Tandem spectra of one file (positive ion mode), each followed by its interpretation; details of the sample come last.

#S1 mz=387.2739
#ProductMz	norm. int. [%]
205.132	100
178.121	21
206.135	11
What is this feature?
Ion formula C20H36N4NaO2+; adduct and structure open. Observed at 4.1 min.
Peak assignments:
  m/z 178.121 C9H17NNaO+
  m/z 205.132 C10H18N2NaO+

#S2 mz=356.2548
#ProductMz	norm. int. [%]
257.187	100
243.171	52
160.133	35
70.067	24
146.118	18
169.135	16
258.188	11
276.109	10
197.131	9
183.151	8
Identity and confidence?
Ion C18H34N3O4+, likely [M+H]+ of C18H33N3O4; structure open. Observed at 4.2 min.
Peak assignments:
  m/z 146.118 C7H16NO2+
  m/z 160.133 C8H18NO2+
  m/z 169.135 C9H17N2O+
  m/z 183.151 C10H19N2O+
  m/z 243.171 C12H23N2O3+
  m/z 257.187 C13H25N2O3+ loss of C5H9NO

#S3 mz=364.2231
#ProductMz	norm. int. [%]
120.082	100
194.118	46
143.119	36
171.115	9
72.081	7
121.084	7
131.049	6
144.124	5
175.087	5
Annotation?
Ion C19H30N3O4+, likely [M+H]+ of C19H29N3O4; structure open. Observed at 4.3 min.
Peak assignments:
  m/z 72.081 C4H10N+
  m/z 120.082 C8H10N+
  m/z 131.049 C9H7O+
  m/z 143.119 C7H15N2O+
  m/z 175.087 C10H11N2O+
  m/z 194.118 C11H16NO2+

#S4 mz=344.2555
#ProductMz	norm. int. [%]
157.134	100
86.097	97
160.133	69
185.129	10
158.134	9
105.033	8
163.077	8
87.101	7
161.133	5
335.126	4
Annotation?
Ion C17H34N3O4+, likely [M+H]+ of C17H33N3O4; structure open. Class: Polypeptides. Observed at 4.4 min.
Peak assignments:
  m/z 86.097 C5H12N+
  m/z 105.033 C7H5O+
  m/z 157.134 C8H17N2O+
  m/z 160.133 C8H18NO2+
  m/z 163.077 C10H11O2+
  m/z 185.129 C9H17N2O2+

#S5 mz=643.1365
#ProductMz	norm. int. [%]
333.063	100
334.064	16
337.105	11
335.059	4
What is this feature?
Ion formula C24H28N8NaO8S2+; adduct and structure open. Observed at 4.4 min.

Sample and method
Source given for the study: food metagenome
MS platform: maXis
Extract: ethanol extraction
Method: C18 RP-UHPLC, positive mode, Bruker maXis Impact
Beverage category: white wine
Material: Lorimar 2015 Vineyard Blend (42% Grenache Blanc, 33% Viognier,25% Roussanne)-13.7% ABV
Data set: GFOP beverage
Repository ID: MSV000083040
